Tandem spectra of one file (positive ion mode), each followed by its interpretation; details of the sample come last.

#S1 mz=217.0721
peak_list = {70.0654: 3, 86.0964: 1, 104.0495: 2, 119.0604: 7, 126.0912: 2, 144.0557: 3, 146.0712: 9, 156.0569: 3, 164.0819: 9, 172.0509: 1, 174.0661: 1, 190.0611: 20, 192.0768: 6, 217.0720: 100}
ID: Likely formula C10H8N4O2 ([M+H]+, ion C10H9N4O2+). Likely class: Pteridines and derivatives. It comes off at 464 s.
Assigned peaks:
104.0495 C7H6N+
119.0604 C7H7N2+ (loss of C3H2N2O2)
144.0557 C8H6N3+ (loss of C2H3NO2)
146.0712 C8H8N3+ (loss of C2HNO2)
172.0509 C9H6N3O+ (loss of CH3NO)
174.0661 C9H8N3O+ (loss of HNCO)
190.0611 C9H8N3O2+ (loss of HCN)
217.0720 C10H9N4O2+ (precursor)

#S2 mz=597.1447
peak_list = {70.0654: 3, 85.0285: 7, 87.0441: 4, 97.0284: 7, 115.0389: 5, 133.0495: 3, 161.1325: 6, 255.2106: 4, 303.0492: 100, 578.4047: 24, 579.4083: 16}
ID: The ion is C26H29O16+. Likely class: Flavonoids. It comes off at 502 s.
Assigned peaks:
85.0285 C4H5O2+
97.0284 C5H5O2+
115.0389 C5H7O3+
161.1325 C12H17+
303.0492 C15H11O7+

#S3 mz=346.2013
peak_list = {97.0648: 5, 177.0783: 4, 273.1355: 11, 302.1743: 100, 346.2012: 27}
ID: The ion is C20H28NO4+. It comes off at 497 s.
Assigned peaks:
97.0648 C6H9O+
273.1355 C16H19NO3+•
302.1743 C18H24NO3+ (loss of C2H4O)
346.2012 C20H28NO4+ (precursor)

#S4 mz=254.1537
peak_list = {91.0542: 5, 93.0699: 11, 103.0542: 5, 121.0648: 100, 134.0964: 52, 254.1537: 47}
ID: The ion is C17H20NO+. It comes off at 489 s.
Assigned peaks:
91.0542 C7H7+
93.0699 C7H9+
103.0542 C8H7+
121.0648 C8H9O+
134.0964 C9H12N+
254.1537 C17H20NO+ (precursor)

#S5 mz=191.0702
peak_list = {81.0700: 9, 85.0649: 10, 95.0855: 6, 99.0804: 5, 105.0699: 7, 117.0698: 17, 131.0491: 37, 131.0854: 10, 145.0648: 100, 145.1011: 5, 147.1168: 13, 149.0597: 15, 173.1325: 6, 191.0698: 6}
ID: The ion is C11H11O3+. It comes off at 486 s.
Assigned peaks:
105.0699 C8H9+ (loss of C3H2O3)
117.0698 C9H9+ (loss of C2H2O3)
131.0491 C9H7O+ (loss of C2H4O2)
145.0648 C10H9O+ (loss of CH2O2)
149.0597 C9H9O2+ (loss of C2H2O)
191.0698 C11H11O3+ (precursor)

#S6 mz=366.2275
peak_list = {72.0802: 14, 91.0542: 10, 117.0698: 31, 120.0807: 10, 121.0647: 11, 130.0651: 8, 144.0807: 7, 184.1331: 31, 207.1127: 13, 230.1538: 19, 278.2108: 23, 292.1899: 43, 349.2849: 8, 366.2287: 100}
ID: Best ion formula, uncertain: C20H32NO5+. It comes off at 489 s.
Assigned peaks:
72.0802 C4H10N+
91.0542 C7H7+
117.0698 C9H9+
120.0807 C8H10N+
121.0647 C8H9O+
130.0651 C9H8N+
144.0807 C10H10N+
184.1331 C10H18NO2+
230.1538 C15H20NO+
278.2108 C17H28NO2+ (loss of C3H4O3)
292.1899 C17H26NO3+ (loss of C3H6O2)
366.2287 C20H32NO5+ (precursor)

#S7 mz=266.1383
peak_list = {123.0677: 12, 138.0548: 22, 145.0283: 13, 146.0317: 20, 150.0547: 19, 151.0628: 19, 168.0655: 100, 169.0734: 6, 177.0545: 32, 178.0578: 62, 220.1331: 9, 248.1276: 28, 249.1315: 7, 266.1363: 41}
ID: The ion is C14H20NO4+. It comes off at 460 s.
Assigned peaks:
123.0677 C7H9NO+•
138.0548 C7H8NO2+
145.0283 C9H5O2+
150.0547 C8H8NO2+
151.0628 C8H9NO2+•
168.0655 C8H10NO3+ (loss of C6H10O)
177.0545 C10H9O3+ (loss of C4H11NO)
220.1331 C13H18NO2+ (loss of CH2O2)
248.1276 C14H18NO3+ (loss of H2O)
266.1363 C14H20NO4+ (precursor)

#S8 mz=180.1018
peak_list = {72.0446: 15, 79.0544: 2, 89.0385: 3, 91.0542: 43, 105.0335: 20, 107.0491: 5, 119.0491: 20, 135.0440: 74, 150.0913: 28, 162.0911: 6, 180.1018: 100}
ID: Likely formula C10H13NO2 ([M+H]+, ion C10H14NO2+). Likely class: Benzene and substituted derivatives. It comes off at 479 s.
Assigned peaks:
72.0446 C3H6NO+
89.0385 C7H5+ (loss of C3H9NO2)
91.0542 C7H7+ (loss of C3H7NO2)
105.0335 C7H5O+ (loss of C3H9NO)
107.0491 C7H7O+ (loss of C3H7NO)
119.0491 C8H7O+ (loss of C2H7NO)
135.0440 C8H7O2+ (loss of C2H7N)
150.0913 C9H12NO+ (loss of CH2O)
162.0911 C10H12NO+ (loss of H2O)
180.1018 C10H14NO2+ (precursor)

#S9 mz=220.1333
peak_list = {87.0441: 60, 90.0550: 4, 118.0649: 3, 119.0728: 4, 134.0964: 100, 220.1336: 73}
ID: The ion is C13H18NO2+. It comes off at 456 s.
Assigned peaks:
87.0441 C4H7O2+
90.0550 C3H8NO2+
134.0964 C9H12N+ (loss of C4H6O2)
220.1336 C13H18NO2+ (precursor)

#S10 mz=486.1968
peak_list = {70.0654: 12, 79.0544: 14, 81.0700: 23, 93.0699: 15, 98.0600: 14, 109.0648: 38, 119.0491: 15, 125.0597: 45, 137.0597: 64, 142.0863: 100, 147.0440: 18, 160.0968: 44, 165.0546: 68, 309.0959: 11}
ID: The ion is C22H32NO11+. It comes off at 463 s.
Assigned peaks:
70.0654 C4H8N+
79.0544 C6H7+
81.0700 C6H9+
93.0699 C7H9+
98.0600 C5H8NO+
109.0648 C7H9O+
119.0491 C8H7O+
125.0597 C7H9O2+
137.0597 C8H9O2+
142.0863 C7H12NO2+
147.0440 C9H7O2+
160.0968 C7H14NO3+
165.0546 C9H9O3+
309.0959 C15H17O7+

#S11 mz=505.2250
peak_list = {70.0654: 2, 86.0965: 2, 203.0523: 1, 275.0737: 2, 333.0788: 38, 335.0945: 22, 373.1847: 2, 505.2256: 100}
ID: Likely formula C21H38O12 ([M+Na]+, ion C21H38NaO12+). Likely class: Fatty Acyls. It comes off at 473 s.
Assigned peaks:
275.0737 C9H16NaO8+
333.0788 C11H18NaO10+
335.0945 C11H20NaO10+
505.2256 C21H38NaO12+ (precursor)

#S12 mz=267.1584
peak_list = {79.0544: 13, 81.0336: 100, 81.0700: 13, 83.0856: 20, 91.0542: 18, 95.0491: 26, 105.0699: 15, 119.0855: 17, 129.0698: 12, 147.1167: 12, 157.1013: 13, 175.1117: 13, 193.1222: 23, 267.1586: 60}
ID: The ion is C15H23O4+. It comes off at 503 s.
Assigned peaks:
79.0544 C6H7+
81.0336 C5H5O+
81.0700 C6H9+
83.0856 C6H11+
91.0542 C7H7+
95.0491 C6H7O+
105.0699 C8H9+
119.0855 C9H11+
129.0698 C10H9+
147.1167 C11H15+
157.1013 C12H13+
175.1117 C12H15O+ (loss of C3H8O3)
193.1222 C12H17O2+ (loss of C3H6O2)
267.1586 C15H23O4+ (precursor)

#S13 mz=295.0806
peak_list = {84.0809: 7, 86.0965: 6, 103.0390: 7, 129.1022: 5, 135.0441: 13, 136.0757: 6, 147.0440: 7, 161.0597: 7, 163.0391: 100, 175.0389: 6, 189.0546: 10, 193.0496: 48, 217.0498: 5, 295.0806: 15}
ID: The ion is C14H15O7+. It comes off at 457 s.
Assigned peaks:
103.0390 C4H7O3+
135.0441 C8H7O2+
147.0440 C9H7O2+
161.0597 C10H9O2+
163.0391 C9H7O3+
175.0389 C10H7O3+
189.0546 C11H9O3+
193.0496 C10H9O4+
217.0498 C12H9O4+ (loss of C2H6O3)
295.0806 C14H15O7+ (precursor)
Possible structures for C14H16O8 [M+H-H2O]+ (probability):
O=CC(O)C(O)C(O)C(O)C(=O)C=Cc1ccc(O)c(O)c1 (in silico) (0.12)
not listed (0.88)

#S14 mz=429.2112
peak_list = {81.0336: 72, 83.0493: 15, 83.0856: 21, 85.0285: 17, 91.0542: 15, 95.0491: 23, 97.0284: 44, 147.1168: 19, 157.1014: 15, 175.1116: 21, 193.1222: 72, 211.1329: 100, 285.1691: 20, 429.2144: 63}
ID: The ion is C21H33O9+. It comes off at 500 s.
Assigned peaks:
81.0336 C5H5O+
83.0493 C5H7O+
83.0856 C6H11+
85.0285 C4H5O2+
91.0542 C7H7+
95.0491 C6H7O+
97.0284 C5H5O2+
147.1168 C11H15+
157.1014 C12H13+
175.1116 C12H15O+
193.1222 C12H17O2+
211.1329 C12H19O3+
285.1691 C15H25O5+
429.2144 C21H33O9+ (precursor)

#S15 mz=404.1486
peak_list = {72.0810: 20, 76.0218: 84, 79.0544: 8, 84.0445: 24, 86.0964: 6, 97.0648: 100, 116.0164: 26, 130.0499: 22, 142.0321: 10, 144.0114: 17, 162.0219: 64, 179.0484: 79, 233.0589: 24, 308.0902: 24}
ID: Likely formula C16H25N3O7S ([M+H]+, ion C16H26N3O7S+). It comes off at 459 s.
Assigned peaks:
72.0810 C4H10N+
76.0218 C2H6NS+
79.0544 C6H7+
84.0445 C4H6NO+
86.0964 C5H12N+
97.0648 C6H9O+
116.0164 C4H6NOS+
130.0499 C5H8NO3+
142.0321 C6H8NOS+
144.0114 C5H6NO2S+
162.0219 C5H8NO3S+
233.0589 C8H13N2O4S+
308.0902 C10H18N3O6S+ (loss of C6H8O)

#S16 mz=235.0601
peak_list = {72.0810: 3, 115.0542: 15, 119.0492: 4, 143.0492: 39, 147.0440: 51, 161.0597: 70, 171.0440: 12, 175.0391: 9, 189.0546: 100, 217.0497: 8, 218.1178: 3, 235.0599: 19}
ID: The ion is C12H11O5+. It comes off at 452 s.
Assigned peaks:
115.0542 C9H7+
143.0492 C10H7O+ (loss of C2H4O4)
147.0440 C9H7O2+ (loss of C3H4O3)
161.0597 C10H9O2+ (loss of C2H2O3)
171.0440 C11H7O2+ (loss of CH2O2 + H2O)
175.0391 C10H7O3+ (loss of C2H4O2)
189.0546 C11H9O3+ (loss of CH2O2)
217.0497 C12H9O4+ (loss of H2O)
235.0599 C12H11O5+ (precursor)

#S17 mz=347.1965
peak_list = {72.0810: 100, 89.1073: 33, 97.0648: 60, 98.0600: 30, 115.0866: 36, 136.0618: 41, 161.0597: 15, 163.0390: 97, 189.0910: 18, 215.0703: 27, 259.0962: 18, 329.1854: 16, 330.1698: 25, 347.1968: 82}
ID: Likely formula C19H26N2O4 ([M+H]+, ion C19H27N2O4+). It comes off at 477 s.
Assigned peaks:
72.0810 C4H10N+
89.1073 C4H13N2+
97.0648 C6H9O+
98.0600 C5H8NO+
115.0866 C5H11N2O+
161.0597 C10H9O2+
163.0390 C9H7O3+
189.0910 C12H13O2+
215.0703 C13H11O3+
259.0962 C15H15O4+ (loss of C4H12N2)
329.1854 C19H25N2O3+ (loss of H2O)
330.1698 C19H24NO4+ (loss of NH3)
347.1968 C19H27N2O4+ (precursor)

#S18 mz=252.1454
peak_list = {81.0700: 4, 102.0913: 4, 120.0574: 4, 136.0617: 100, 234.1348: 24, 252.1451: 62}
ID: Likely formula C11H17N5O2 ([M+H]+, ion C11H18N5O2+). Likely class: Imidazopyrimidines. It comes off at 461 s.
Assigned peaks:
81.0700 C6H9+
136.0617 C5H6N5+
234.1348 C11H16N5O+ (loss of H2O)
252.1451 C11H18N5O2+ (precursor)

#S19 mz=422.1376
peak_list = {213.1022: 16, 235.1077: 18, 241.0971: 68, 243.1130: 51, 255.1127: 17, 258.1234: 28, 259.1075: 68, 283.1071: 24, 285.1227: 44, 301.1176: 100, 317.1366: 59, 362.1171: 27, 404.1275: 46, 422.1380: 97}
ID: The ion is C19H24N3O6S+. It comes off at 480 s.
Assigned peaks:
213.1022 C13H13N2O+
235.1077 C12H15N2O3+
241.0971 C14H13N2O2+
243.1130 C14H15N2O2+
255.1127 C15H15N2O2+
258.1234 C14H16N3O2+
259.1075 C14H15N2O3+
283.1071 C16H15N2O3+
285.1227 C16H17N2O3+
301.1176 C16H17N2O4+
317.1366 C16H19N3O4+•
362.1171 C17H20N3O4S+ (loss of C2H4O2)
404.1275 C19H22N3O5S+ (loss of H2O)
422.1380 C19H24N3O6S+ (precursor)

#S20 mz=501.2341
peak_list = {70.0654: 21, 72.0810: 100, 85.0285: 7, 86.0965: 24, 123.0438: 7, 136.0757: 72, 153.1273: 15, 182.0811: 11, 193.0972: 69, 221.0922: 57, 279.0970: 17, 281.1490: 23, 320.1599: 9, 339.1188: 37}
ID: Likely formula C25H32N4O7 ([M+H]+, ion C25H33N4O7+). It comes off at 473 s.
Assigned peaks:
70.0654 C4H8N+
72.0810 C4H10N+
85.0285 C4H5O2+
86.0965 C5H12N+
123.0438 C7H7O2+
136.0757 C8H10NO+
153.1273 C10H17O+
182.0811 C9H12NO3+
193.0972 C10H13N2O2+
221.0922 C11H13N2O3+
279.0970 C13H15N2O5+
281.1490 C14H21N2O4+
320.1599 C16H22N3O4+
339.1188 C15H19N2O7+
Possible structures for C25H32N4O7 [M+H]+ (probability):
CC(C)C(NC(=O)C(Cc1ccc(O)cc1)NC(=O)CN)C(=O)NC(Cc1ccc(O)cc1)C(=O)O (in silico) (0.22)
not listed (0.78)

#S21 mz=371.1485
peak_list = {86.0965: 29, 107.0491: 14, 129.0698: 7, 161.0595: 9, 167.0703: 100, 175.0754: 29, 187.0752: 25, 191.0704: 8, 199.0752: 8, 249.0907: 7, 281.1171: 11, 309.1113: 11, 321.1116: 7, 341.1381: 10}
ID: Formula only (level 4): ion C21H23O6+; adduct uncertain. It comes off at 492 s.
Assigned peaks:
107.0491 C7H7O+
129.0698 C10H9+
161.0595 C10H9O2+
167.0703 C9H11O3+
175.0754 C11H11O2+
187.0752 C12H11O2+
191.0704 C11H11O3+
199.0752 C13H11O2+
249.0907 C17H13O2+
281.1171 C18H17O3+ (loss of C3H6O3)
309.1113 C19H17O4+ (loss of C2H6O2)
321.1116 C20H17O4+ (loss of CH6O2)
341.1381 C20H21O5+ (loss of CH2O)

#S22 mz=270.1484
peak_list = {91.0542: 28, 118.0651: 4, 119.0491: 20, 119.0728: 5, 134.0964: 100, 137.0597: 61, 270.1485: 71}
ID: The ion is C17H20NO2+. It comes off at 475 s.
Assigned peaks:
91.0542 C7H7+
119.0491 C8H7O+
134.0964 C9H12N+
137.0597 C8H9O2+
270.1485 C17H20NO2+ (precursor)

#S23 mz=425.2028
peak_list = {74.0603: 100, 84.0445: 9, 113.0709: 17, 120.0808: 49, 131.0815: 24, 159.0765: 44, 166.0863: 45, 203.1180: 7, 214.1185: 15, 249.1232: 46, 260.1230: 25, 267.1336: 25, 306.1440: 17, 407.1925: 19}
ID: Likely formula C19H28N4O7 ([M+H]+, ion C19H29N4O7+). It comes off at 455 s.
Assigned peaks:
74.0603 C3H8NO+
84.0445 C4H6NO+
113.0709 C5H9N2O+
120.0808 C8H10N+
131.0815 C5H11N2O2+
159.0765 C6H11N2O3+
166.0863 C9H12NO2+
203.1180 C12H15N2O+
214.1185 C9H16N3O3+
249.1232 C13H17N2O3+
260.1230 C10H18N3O5+
267.1336 C13H19N2O4+
306.1440 C15H20N3O4+
407.1925 C19H27N4O6+ (loss of H2O)
Possible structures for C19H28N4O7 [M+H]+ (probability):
CC(O)C(N)C(=O)NCC(=O)NC(C(=O)NC(Cc1ccccc1)C(=O)O)C(C)O (in silico) (0.11)
CC(O)C(NC(=O)CN)C(=O)NC(C(=O)NC(Cc1ccccc1)C(=O)O)C(C)O (in silico) (0.04)
not listed (0.85)

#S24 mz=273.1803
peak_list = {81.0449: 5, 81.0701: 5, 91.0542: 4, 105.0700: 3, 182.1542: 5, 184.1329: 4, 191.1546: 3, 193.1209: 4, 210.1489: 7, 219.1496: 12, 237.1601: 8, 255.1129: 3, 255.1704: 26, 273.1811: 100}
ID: Likely formula C13H24N2O4 ([M+H]+, ion C13H25N2O4+). It comes off at 471 s.
Assigned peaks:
81.0449 C4H5N2+
81.0701 C6H9+
91.0542 C7H7+
105.0700 C8H9+
182.1542 C11H20NO+ (loss of C2H5NO3)
184.1329 C10H18NO2+ (loss of C3H7NO2)
191.1546 C12H19N2+ (loss of CH6O4)
210.1489 C12H20NO2+ (loss of CH5NO2)
219.1496 C13H19N2O+ (loss of 3 H2O)
237.1601 C13H21N2O2+ (loss of 2 H2O)
255.1704 C13H23N2O3+ (loss of H2O)
273.1811 C13H25N2O4+ (precursor)

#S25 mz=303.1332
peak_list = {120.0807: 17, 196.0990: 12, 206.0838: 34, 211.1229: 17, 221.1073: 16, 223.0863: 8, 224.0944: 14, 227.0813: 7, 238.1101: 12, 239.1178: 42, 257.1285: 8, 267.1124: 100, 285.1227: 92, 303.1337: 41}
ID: Likely formula C16H18N2O4 ([M+H]+, ion C16H19N2O4+). It comes off at 462 s.
Assigned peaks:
120.0807 C8H10N+
196.0990 C13H12N2+•
206.0838 C14H10N2+•
211.1229 C14H15N2+ (loss of C2H4O4)
221.1073 C15H13N2+ (loss of CH6O4)
223.0863 C14H11N2O+ (loss of C2H8O3)
224.0944 C14H12N2O+•
227.0813 C13H11N2O2+ (loss of C3H8O2)
238.1101 C15H14N2O+•
239.1178 C15H15N2O+ (loss of CH2O2 + H2O)
257.1285 C15H17N2O2+ (loss of CH2O2)
267.1124 C16H15N2O2+ (loss of 2 H2O)
285.1227 C16H17N2O3+ (loss of H2O)
303.1337 C16H19N2O4+ (precursor)

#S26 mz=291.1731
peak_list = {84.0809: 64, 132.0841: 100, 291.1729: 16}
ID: Likely formula C13H26N2O3S ([M+H]+, ion C13H27N2O3S+). It comes off at 469 s.
Assigned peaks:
84.0809 C5H10N+
132.0841 C6H14NS+
291.1729 C13H27N2O3S+ (precursor)

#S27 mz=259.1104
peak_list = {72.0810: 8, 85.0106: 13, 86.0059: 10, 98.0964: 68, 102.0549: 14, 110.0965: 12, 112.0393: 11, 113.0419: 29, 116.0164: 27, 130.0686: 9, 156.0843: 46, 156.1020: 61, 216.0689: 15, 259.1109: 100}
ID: The ion is C11H19N2O3S+. Likely class: Carboxylic acids and derivatives. It comes off at 500 s.
Assigned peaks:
72.0810 C4H10N+
85.0106 C4H5S+
86.0059 C3H4NS+
98.0964 C6H12N+
102.0549 C4H8NO2+
110.0965 C7H12N+
112.0393 C5H6NO2+
113.0419 C6H9S+
116.0164 C4H6NOS+
130.0686 C6H12NS+
156.0843 C8H14NS+
156.1020 C8H14NO2+
216.0689 C9H14NO3S+ (loss of C2H5N)
259.1109 C11H19N2O3S+ (precursor)

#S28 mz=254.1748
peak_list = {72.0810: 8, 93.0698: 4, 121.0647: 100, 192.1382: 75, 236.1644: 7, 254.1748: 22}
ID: Likely formula C14H23NO3 ([M+H]+, ion C14H24NO3+). Likely class: Phenols. It comes off at 459 s.
Assigned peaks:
72.0810 C4H10N+
93.0698 C7H9+
121.0647 C8H9O+
192.1382 C12H18NO+ (loss of C2H6O2)
236.1644 C14H22NO2+ (loss of H2O)
254.1748 C14H24NO3+ (precursor)

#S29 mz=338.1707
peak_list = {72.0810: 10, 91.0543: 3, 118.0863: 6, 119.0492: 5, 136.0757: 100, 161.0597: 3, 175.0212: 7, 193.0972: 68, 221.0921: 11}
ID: Likely formula C16H23N3O5 ([M+H]+, ion C16H24N3O5+). It comes off at 453 s.
Assigned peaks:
72.0810 C4H10N+
118.0863 C5H12NO2+
119.0492 C8H7O+
136.0757 C8H10NO+
193.0972 C10H13N2O2+
221.0921 C11H13N2O3+
Possible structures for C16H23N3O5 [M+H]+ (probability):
Gly-Tyr-Val, CC(C)C(NC(=O)C(Cc1ccc(O)cc1)NC(=O)CN)C(=O)O (0.43)
Tyr-Gly-Val, CC(C)C(NC(=O)CNC(=O)C(N)Cc1ccc(O)cc1)C(=O)O (0.03)
not listed (0.54)

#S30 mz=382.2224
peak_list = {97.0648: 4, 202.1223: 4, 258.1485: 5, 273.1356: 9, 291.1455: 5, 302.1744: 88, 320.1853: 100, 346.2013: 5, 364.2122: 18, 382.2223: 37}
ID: The ion is C20H32NO6+. It comes off at 504 s.
Assigned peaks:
97.0648 C6H9O+
302.1744 C18H24NO3+ (loss of C2H8O3)
320.1853 C18H26NO4+ (loss of C2H6O2)
346.2013 C20H28NO4+ (loss of 2 H2O)
364.2122 C20H30NO5+ (loss of H2O)
382.2223 C20H32NO6+ (precursor)

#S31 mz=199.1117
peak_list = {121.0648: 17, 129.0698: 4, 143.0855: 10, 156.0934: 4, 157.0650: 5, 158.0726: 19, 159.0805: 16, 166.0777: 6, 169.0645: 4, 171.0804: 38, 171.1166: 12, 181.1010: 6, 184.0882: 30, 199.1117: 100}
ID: The ion is C14H15O+. It comes off at 487 s.
Assigned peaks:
121.0648 C8H9O+ (loss of C6H6)
129.0698 C10H9+ (loss of C4H6O)
143.0855 C11H11+ (loss of C3H4O)
156.0934 C12H12+•
157.0650 C11H9O+ (loss of C3H6)
158.0726 C11H10O+•
159.0805 C11H11O+ (loss of C3H4)
166.0777 C13H10+•
169.0645 C12H9O+ (loss of C2H6)
171.0804 C12H11O+ (loss of C2H4)
171.1166 C13H15+ (loss of CO)
181.1010 C14H13+ (loss of H2O)
184.0882 C13H12O+•
199.1117 C14H15O+ (precursor)

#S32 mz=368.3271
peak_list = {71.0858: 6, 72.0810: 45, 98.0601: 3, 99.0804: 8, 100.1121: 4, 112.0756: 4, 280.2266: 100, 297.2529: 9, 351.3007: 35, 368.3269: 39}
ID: The ion is C21H42N3O2+. It comes off at 496 s.
Assigned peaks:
71.0858 C5H11+
72.0810 C4H10N+
99.0804 C6H11O+
280.2266 C17H30NO2+ (loss of C4H12N2)
297.2529 C17H33N2O2+ (loss of C4H9N)
351.3007 C21H39N2O2+ (loss of NH3)
368.3269 C21H42N3O2+ (precursor)

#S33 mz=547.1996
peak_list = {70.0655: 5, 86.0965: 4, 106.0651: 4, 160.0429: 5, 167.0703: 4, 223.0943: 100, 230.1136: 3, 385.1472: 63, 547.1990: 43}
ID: Likely formula C22H36O14 ([M+Na]+, ion C22H36NaO14+). It comes off at 490 s.
Assigned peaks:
223.0943 C10H16NaO4+
385.1472 C16H26NaO9+
547.1990 C22H36NaO14+ (precursor)

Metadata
Source: Solanum lycopersicum
Mass spectrometer: Q Exactive
Extract: methanol-water (1:1)
Method: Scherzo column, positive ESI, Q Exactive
Material: Leaves
Data set: Tomato Endophyte Positive Mode
